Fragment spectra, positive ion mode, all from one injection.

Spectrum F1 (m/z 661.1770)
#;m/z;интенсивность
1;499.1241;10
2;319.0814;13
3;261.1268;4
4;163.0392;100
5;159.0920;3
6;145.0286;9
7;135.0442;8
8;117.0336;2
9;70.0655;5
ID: Ion C31H33O16+, likely [M+H]+ of C31H32O16; structure open. Class: Organooxygen compounds. It comes off at 8.7 min.
Annotated peaks: 135.0442 C8H7O2+ | 145.0286 C9H5O2+ | 163.0392 C9H7O3+ | 319.0814 C16H15O7+ | 499.1241 C25H23O11+

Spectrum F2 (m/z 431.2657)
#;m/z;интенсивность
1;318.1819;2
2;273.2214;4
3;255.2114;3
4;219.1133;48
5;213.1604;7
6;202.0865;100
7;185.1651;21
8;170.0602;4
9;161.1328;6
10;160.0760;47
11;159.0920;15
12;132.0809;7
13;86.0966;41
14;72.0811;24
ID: Ion C23H35N4O4+, likely [M+H]+ of C23H34N4O4; structure open. Class: Carboxylic acids and derivatives. It comes off at 8.7 min.
Annotated peaks: 72.0811 C4H10N+ | 86.0966 C5H12N+ | 132.0809 C9H10N+ | 159.0920 C10H11N2+ | 160.0760 C10H10NO+ | 161.1328 C12H17+ | 185.1651 C10H21N2O+ | 202.0865 C12H12NO2+ | 213.1604 C11H21N2O2+ | 219.1133 C12H15N2O2+
Chance of each structure for C23H34N4O4 [M+H]+: 23% COC(=O)C(Cc1c[nH]c2ccccc12)NC(=O)C(CC(C)C)NC(=O)C(N)C(C)C | 9% COC(=O)C(Cc1c[nH]c2ccccc12)NC(=O)C(NC(=O)C(N)CC(C)C)C(C)C (in silico) | 68% something else

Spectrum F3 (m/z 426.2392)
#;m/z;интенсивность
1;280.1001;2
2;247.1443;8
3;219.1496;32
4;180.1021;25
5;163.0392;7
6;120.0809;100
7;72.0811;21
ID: Ion C24H32N3O4+, likely [M+H]+ of C24H31N3O4; structure open. Class: Polypeptides. It comes off at 8.7 min.
Annotated peaks: 72.0811 C4H10N+ | 120.0809 C8H10N+ | 163.0392 C9H7O3+ | 180.1021 C10H14NO2+ | 219.1496 C13H19N2O+ | 247.1443 C14H19N2O2+
Chance of each structure for C24H31N3O4 [M+H]+: 15% COC(=O)C(Cc1ccccc1)NC(=O)C(NC(=O)C(N)Cc1ccccc1)C(C)C (in silico) | 85% something else

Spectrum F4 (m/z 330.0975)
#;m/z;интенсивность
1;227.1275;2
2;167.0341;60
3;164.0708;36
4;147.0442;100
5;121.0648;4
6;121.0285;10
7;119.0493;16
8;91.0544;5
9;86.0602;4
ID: Ion C17H16NO6+, likely [M+H]+ of C17H15NO6; structure open. It comes off at 8.9 min.
Annotated peaks: 91.0544 C7H7+ | 119.0493 C8H7O+ | 121.0285 C7H5O2+ | 147.0442 C9H7O2+ | 164.0708 C9H10NO2+ | 167.0341 C8H7O4+
Chance of each structure for C17H15NO6 [M+H]+: 18% O=C(C=Cc1ccc(O)cc1)NC(C(=O)O)c1ccc(O)c(O)c1 (in silico) | 82% something else

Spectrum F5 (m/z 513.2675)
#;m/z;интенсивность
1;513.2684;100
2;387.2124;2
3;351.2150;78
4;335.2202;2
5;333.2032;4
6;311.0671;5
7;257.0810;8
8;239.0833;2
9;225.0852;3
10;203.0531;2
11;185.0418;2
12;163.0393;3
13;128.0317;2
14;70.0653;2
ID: Ion C24H42NaO10+, likely [M+Na]+ of C24H42O10; structure open. It comes off at 9.0 min.
Annotated peaks: 257.0810 C15H13O4+ | 333.2032 C18H30NaO4+ | 351.2150 C18H32NaO5+ | 513.2684 C24H42NaO10+ (precursor)
Chance of each structure for C24H42O10 [M+Na]+: 28% Gliomasolide B, CCCCCC1CCCCCC(OC2OC(CO)C(O)C(O)C2O)CC(O)C(O)C=CC(=O)O1 | 72% something else

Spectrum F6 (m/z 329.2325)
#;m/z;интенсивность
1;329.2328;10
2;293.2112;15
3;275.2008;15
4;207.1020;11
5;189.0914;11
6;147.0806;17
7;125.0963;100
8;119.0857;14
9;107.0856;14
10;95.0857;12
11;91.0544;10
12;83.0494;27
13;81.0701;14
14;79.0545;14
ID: The ion is C18H33O5+. It comes off at 9.1 min.
Annotated peaks: 79.0545 C6H7+ | 81.0701 C6H9+ | 83.0494 C5H7O+ | 91.0544 C7H7+ | 95.0857 C7H11+ | 107.0856 C8H11+ | 119.0857 C9H11+ | 125.0963 C8H13O+ | 147.0806 C10H11O+ | 275.2008 C18H27O2+ (loss of 3 H2O) | 293.2112 C18H29O3+ (loss of 2 H2O) | 329.2328 C18H33O5+ (precursor)

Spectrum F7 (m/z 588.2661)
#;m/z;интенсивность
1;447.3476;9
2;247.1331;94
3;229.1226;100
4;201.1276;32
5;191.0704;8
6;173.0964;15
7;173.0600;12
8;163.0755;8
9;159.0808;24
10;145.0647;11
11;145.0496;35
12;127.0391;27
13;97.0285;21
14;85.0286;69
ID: Ion C27H42NO13+, likely [M+NH4]+ of C27H38O13; structure open. It comes off at 9.2 min.
Annotated peaks: 85.0286 C4H5O2+ | 97.0285 C5H5O2+ | 127.0391 C6H7O3+ | 145.0496 C6H9O4+ | 145.0647 C10H9O+ | 159.0808 C11H11O+ | 163.0755 C10H11O2+ | 173.0600 C11H9O2+ | 173.0964 C12H13O+ | 191.0704 C11H11O3+ | 201.1276 C14H17O+ | 229.1226 C15H17O2+ | 247.1331 C15H19O3+

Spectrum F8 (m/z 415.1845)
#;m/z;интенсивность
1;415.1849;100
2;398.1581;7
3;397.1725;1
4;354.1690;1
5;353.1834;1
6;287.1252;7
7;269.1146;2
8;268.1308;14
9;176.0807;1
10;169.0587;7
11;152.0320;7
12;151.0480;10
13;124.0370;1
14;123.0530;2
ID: Ion C20H28N2NaO6+, likely [M+Na]+ of C20H28N2O6; structure open. It comes off at 9.2 min.
Annotated peaks: 123.0530 C4H8N2NaO+ | 124.0370 C4H7NNaO2+ | 151.0480 C5H8N2NaO2+ | 152.0320 C5H7NNaO3+ | 169.0587 C5H10N2NaO3+ | 268.1308 C15H19NNaO2+ | 353.1834 C19H26N2NaO3+ (loss of CH2O3) | 354.1690 C19H25NNaO4+ (loss of CH3NO2) | 397.1725 C20H26N2NaO5+ (loss of H2O) | 398.1581 C20H25NNaO6+ (loss of NH3) | 415.1849 C20H28N2NaO6+ (precursor)
Chance of each structure for C20H28N2O6 [M+Na]+: 45% CC(C=CC1(O)C(C)=CC(=O)CC1(C)C)=CC(=O)NC(CCC(N)=O)C(=O)O | 55% something else

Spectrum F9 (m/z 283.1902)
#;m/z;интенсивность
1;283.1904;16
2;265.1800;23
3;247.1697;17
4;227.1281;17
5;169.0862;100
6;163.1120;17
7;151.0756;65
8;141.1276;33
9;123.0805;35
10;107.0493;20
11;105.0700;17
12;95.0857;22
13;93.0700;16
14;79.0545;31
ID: Ion C16H27O4+, likely [M+H]+ of C16H26O4; structure open. It comes off at 9.3 min.
Annotated peaks: 79.0545 C6H7+ | 93.0700 C7H9+ | 95.0857 C7H11+ | 105.0700 C8H9+ | 107.0493 C7H7O+ | 123.0805 C8H11O+ | 141.1276 C9H17O+ | 151.0756 C9H11O2+ | 163.1120 C11H15O+ | 169.0862 C9H13O3+ | 227.1281 C12H19O4+ (loss of C4H8) | 247.1697 C16H23O2+ (loss of 2 H2O) | 265.1800 C16H25O3+ (loss of H2O) | 283.1904 C16H27O4+ (precursor)

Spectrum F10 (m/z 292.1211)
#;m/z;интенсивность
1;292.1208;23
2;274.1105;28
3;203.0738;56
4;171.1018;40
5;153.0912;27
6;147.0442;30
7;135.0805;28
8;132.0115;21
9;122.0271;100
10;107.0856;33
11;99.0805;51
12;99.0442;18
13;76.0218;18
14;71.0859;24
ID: Ion C12H22NO5S+, likely [M+H]+ of C12H21NO5S; structure open. Class: Carboxylic acids and derivatives. It comes off at 9.3 min.
Annotated peaks: 71.0859 C5H11+ | 76.0218 C2H6NS+ | 99.0442 C5H7O2+ | 99.0805 C6H11O+ | 107.0856 C8H11+ | 122.0271 C3H8NO2S+ | 132.0115 C4H6NO2S+ | 135.0805 C9H11O+ | 147.0442 C9H7O2+ | 153.0912 C9H13O2+ | 171.1018 C9H15O3+ | 203.0738 C9H15O3S+ (loss of C3H7NO2) | 274.1105 C12H20NO4S+ (loss of H2O) | 292.1208 C12H22NO5S+ (precursor)

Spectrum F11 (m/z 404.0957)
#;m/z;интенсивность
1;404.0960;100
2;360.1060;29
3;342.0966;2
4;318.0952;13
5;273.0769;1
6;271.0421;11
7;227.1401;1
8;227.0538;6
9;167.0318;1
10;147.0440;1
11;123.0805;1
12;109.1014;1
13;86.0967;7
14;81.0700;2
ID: Ion C17H19NNaO9+, likely [M+Na]+ of C17H19NO9; structure open. Class: Organooxygen compounds. It comes off at 9.4 min.
Annotated peaks: 81.0700 C6H9+ | 86.0967 C5H12N+ | 227.0538 C8H12NaO6+ | 271.0421 C9H12NaO8+ | 318.0952 C14H17NNaO6+ (loss of C3H2O3) | 342.0966 C16H17NNaO6+ (loss of CH2O3) | 360.1060 C16H19NNaO7+ (loss of CO2) | 404.0960 C17H19NNaO9+ (precursor)

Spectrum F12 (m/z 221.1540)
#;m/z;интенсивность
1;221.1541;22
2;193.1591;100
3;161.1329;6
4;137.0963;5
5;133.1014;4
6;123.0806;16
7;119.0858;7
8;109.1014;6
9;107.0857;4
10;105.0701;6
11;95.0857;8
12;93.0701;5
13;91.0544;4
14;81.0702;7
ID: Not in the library, but it fragments like Safranal (CC1=C(C=O)C(C)(C)CC=C1) offset by +70.0419 = +C4H6O. Ion C14H21O2+, neutral C14H20O2. The scaffold is a hypothesis. It comes off at 9.5 min.
Annotated peaks: 81.0702 C6H9+ | 93.0701 C7H9+ | 95.0857 C7H11+ | 105.0701 C8H9+ | 107.0857 C8H11+ | 109.1014 C8H13+ | 123.0806 C8H11O+ (loss of C6H10O) | 133.1014 C10H13+ (loss of C4H8O2) | 137.0963 C9H13O+ (loss of C5H8O) | 193.1591 C13H21O+ (loss of CO) | 221.1541 C14H21O2+ (precursor)

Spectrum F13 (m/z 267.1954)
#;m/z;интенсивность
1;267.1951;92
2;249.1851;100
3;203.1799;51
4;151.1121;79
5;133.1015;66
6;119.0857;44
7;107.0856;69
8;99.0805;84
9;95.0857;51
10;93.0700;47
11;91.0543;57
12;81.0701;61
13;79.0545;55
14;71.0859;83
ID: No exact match. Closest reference: FA 18:3;O2 ([M+H-H2O]+ 293.2111), shifted by -26.0157 (-C2H2). That gives C16H27O3+. Treat the relationship as a lead only. It comes off at 9.9 min.
Annotated peaks: 71.0859 C5H11+ | 79.0545 C6H7+ | 81.0701 C6H9+ | 91.0543 C7H7+ | 93.0700 C7H9+ | 95.0857 C7H11+ | 99.0805 C6H11O+ | 107.0856 C8H11+ | 119.0857 C9H11+ | 133.1015 C10H13+ | 151.1121 C10H15O+ | 249.1851 C16H25O2+ (loss of H2O) | 267.1951 C16H27O3+ (precursor)

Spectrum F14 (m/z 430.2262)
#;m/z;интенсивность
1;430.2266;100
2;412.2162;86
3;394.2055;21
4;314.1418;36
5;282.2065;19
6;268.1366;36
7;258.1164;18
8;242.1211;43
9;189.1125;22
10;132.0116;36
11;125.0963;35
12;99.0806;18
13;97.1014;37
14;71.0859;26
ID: Ion C21H36NO6S+, likely [M+H]+ of C21H35NO6S; structure open. It comes off at 10.0 min.
Annotated peaks: 71.0859 C5H11+ | 97.1014 C7H13+ | 99.0806 C6H11O+ | 125.0963 C8H13O+ | 132.0116 C4H6NO2S+ | 189.1125 C9H17O4+ | 242.1211 C12H20NO2S+ | 258.1164 C12H20NO3S+ | 268.1366 C14H22NO2S+ | 282.2065 C16H28NO3+ | 314.1418 C15H24NO4S+ | 394.2055 C21H32NO4S+ (loss of 2 H2O) | 412.2162 C21H34NO5S+ (loss of H2O) | 430.2266 C21H36NO6S+ (precursor)

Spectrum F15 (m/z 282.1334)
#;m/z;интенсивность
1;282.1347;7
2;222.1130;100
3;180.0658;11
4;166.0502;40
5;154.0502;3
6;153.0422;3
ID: Ion formula probably C14H20NO5+. Class: Carboxylic acids and derivatives. It comes off at 10.0 min.
Annotated peaks: 166.0502 C8H8NO3+ | 180.0658 C9H10NO3+ | 222.1130 C12H16NO3+ (loss of C2H4O2) | 282.1347 C14H20NO5+ (precursor)

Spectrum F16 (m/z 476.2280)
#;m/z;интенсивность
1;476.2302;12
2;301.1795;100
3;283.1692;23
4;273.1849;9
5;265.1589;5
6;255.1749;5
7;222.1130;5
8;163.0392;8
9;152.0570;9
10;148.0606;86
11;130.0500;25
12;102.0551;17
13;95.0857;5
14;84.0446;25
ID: The ion is C25H34NO8+. It comes off at 10.4 min.
Annotated peaks: 84.0446 C4H6NO+ | 95.0857 C7H11+ | 102.0551 C4H8NO2+ | 130.0500 C5H8NO3+ | 148.0606 C5H10NO4+ | 163.0392 C9H7O3+ | 222.1130 C12H16NO3+ | 255.1749 C18H23O+ | 265.1589 C19H21O+ | 273.1849 C18H25O2+ | 283.1692 C19H23O2+ | 301.1795 C19H25O3+ | 476.2302 C25H34NO8+ (precursor)

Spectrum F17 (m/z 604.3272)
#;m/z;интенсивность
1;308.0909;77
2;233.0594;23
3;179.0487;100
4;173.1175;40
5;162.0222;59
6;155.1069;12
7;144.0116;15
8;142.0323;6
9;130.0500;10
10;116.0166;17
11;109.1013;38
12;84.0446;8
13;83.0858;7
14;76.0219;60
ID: Ion formula probably C28H50N3O9S+. Class: Carboxylic acids and derivatives. It comes off at 10.4 min.
Annotated peaks: 76.0219 C2H6NS+ | 83.0858 C6H11+ | 84.0446 C4H6NO+ | 109.1013 C8H13+ | 116.0166 C4H6NOS+ | 130.0500 C5H8NO3+ | 142.0323 C6H8NOS+ | 144.0116 C5H6NO2S+ | 155.1069 C9H15O2+ | 162.0222 C5H8NO3S+ | 173.1175 C9H17O3+

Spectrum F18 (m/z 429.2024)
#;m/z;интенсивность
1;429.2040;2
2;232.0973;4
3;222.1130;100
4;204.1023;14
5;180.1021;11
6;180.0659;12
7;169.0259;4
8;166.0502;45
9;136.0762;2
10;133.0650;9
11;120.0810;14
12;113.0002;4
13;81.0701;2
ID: Ion C23H29N2O6+, likely [M+H]+ of C23H28N2O6; structure open. Class: Carboxylic acids and derivatives. It comes off at 10.5 min.
Annotated peaks: 120.0810 C8H10N+ | 133.0650 C9H9O+ | 166.0502 C8H8NO3+ | 180.0659 C9H10NO3+ | 180.1021 C10H14NO2+ | 204.1023 C12H14NO2+ | 222.1130 C12H16NO3+ | 232.0973 C13H14NO3+ | 429.2040 C23H29N2O6+ (precursor)

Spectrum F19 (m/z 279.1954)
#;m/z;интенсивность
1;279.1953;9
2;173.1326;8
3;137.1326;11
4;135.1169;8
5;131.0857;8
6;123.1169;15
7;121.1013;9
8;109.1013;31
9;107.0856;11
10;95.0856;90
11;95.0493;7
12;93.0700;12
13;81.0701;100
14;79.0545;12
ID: The ion is C17H27O3+. It comes off at 10.6 min.
Annotated peaks: 79.0545 C6H7+ | 81.0701 C6H9+ | 93.0700 C7H9+ | 95.0493 C6H7O+ | 95.0856 C7H11+ | 107.0856 C8H11+ | 109.1013 C8H13+ | 121.1013 C9H13+ | 123.1169 C9H15+ | 131.0857 C10H11+ | 135.1169 C10H15+ | 137.1326 C10H17+ | 173.1326 C13H17+ | 279.1953 C17H27O3+ (precursor)

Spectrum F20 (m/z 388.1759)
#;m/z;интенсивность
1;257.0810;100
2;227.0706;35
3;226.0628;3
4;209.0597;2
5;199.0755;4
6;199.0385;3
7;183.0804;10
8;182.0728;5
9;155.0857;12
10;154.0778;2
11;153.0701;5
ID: The ion is C21H26NO6+. It comes off at 10.7 min.
Annotated peaks: 153.0701 C12H9+ | 155.0857 C12H11+ | 183.0804 C13H11O+ | 227.0706 C14H11O3+ | 257.0810 C15H13O4+

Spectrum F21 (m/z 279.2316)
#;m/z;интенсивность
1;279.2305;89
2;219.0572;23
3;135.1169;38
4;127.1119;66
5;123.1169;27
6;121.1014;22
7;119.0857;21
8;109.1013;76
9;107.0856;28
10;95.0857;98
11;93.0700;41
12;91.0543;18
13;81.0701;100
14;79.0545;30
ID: Tentative: FA 18:3 (C18H30O2, [M+H]+). The chain is known only by its carbons and double bonds. Class: fatty acid. It comes off at 11.8 min.
Annotated peaks: 79.0545 C6H7+ | 81.0701 C6H9+ | 91.0543 C7H7+ | 93.0700 C7H9+ | 95.0857 C7H11+ | 107.0856 C8H11+ | 109.1013 C8H13+ | 119.0857 C9H11+ | 121.1014 C9H13+ | 123.1169 C9H15+ | 135.1169 C10H15+ | 279.2305 C18H31O2+ (precursor)

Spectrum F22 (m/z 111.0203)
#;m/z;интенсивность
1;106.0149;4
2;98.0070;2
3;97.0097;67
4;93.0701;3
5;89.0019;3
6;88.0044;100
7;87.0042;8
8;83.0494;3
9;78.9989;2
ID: No confident match or formula. It comes off at 12.1 min.

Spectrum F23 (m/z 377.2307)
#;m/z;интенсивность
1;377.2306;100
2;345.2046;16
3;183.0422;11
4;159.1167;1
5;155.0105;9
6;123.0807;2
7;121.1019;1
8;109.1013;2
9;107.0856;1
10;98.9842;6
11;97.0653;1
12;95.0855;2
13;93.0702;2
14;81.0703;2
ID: Ion C20H34NaO5+, likely [M+Na]+ of C20H34O5; structure open. It comes off at 12.7 min.
Annotated peaks: 81.0703 C6H9+ | 93.0702 C7H9+ | 95.0855 C7H11+ | 97.0653 C6H9O+ | 107.0856 C8H11+ | 109.1013 C8H13+ | 121.1019 C9H13+ | 123.0807 C8H11O+ | 159.1167 C12H15+ | 345.2046 C19H30NaO4+ (loss of CH4O) | 377.2306 C20H34NaO5+ (precursor)

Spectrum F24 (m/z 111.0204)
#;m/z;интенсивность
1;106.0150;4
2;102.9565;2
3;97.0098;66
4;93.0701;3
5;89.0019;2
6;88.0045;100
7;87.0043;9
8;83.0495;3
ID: Unknown. It comes off at 12.9 min.

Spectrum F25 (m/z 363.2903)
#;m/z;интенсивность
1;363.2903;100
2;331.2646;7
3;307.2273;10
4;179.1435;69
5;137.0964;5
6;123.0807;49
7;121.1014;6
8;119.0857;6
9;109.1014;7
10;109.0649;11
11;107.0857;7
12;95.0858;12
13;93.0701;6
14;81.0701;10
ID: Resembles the [M+H]+ spectrum of FA 20:3 (m/z 307.2632); the precursor differs by +C3H4O. Formula C23H38O3, [M+H]+. The link is tentative. It comes off at 13.9 min.
Annotated peaks: 81.0701 C6H9+ | 93.0701 C7H9+ | 95.0858 C7H11+ | 107.0857 C8H11+ | 109.1014 C8H13+ | 119.0857 C9H11+ | 121.1014 C9H13+ | 123.0807 C8H11O+ | 137.0964 C9H13O+ | 179.1435 C12H19O+ | 307.2273 C19H31O3+ (loss of C4H8) | 363.2903 C23H39O3+ (precursor)

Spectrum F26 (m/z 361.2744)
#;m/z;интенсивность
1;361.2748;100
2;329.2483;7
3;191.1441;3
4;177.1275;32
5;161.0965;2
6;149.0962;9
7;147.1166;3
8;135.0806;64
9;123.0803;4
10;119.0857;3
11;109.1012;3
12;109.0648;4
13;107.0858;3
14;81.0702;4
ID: The ion is C23H37O3+. It comes off at 14.3 min.
Annotated peaks: 81.0702 C6H9+ | 109.0648 C7H9O+ | 109.1012 C8H13+ | 119.0857 C9H11+ | 123.0803 C8H11O+ | 135.0806 C9H11O+ | 147.1166 C11H15+ | 149.0962 C10H13O+ | 177.1275 C12H17O+ | 191.1441 C13H19O+ | 329.2483 C22H33O2+ (loss of CH4O) | 361.2748 C23H37O3+ (precursor)

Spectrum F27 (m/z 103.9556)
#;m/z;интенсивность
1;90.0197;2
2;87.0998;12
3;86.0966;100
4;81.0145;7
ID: No annotation. It comes off at 15.5 min.

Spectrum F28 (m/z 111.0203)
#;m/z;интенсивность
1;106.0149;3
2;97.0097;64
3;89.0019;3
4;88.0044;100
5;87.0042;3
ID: No confident match or formula. It comes off at 15.5 min.

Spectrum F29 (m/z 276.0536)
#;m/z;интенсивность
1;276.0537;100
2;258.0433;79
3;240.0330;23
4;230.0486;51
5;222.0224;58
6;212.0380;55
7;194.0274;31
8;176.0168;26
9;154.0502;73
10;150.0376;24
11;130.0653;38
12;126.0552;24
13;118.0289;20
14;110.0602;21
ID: Ion C10H14NO6S+, likely [M+H]+ of C10H13NO6S; structure open. Class: Carboxylic acids and derivatives. It comes off at 15.6 min.
Annotated peaks: 110.0602 C6H8NO+ | 118.0289 C7H4NO+ | 126.0552 C6H8NO2+ | 130.0653 C9H8N+ | 150.0376 C8H8NS+ | 154.0502 C7H8NO3+ | 176.0168 C9H6NOS+ | 194.0274 C9H8NO2S+ (loss of CH6O4) | 212.0380 C9H10NO3S+ (loss of CH2O2 + H2O) | 222.0224 C10H8NO3S+ (loss of 3 H2O) | 230.0486 C9H12NO4S+ (loss of CH2O2) | 240.0330 C10H10NO4S+ (loss of 2 H2O) | 258.0433 C10H12NO5S+ (loss of H2O) | 276.0537 C10H14NO6S+ (precursor)

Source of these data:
Species: Solanum lycopersicum
Instrument: Q Exactive
Material: Skin
Method: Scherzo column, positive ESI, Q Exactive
Extract: methanol-water (1:1)
Dataset: Tomato Endophyte Positive Mode
Accession: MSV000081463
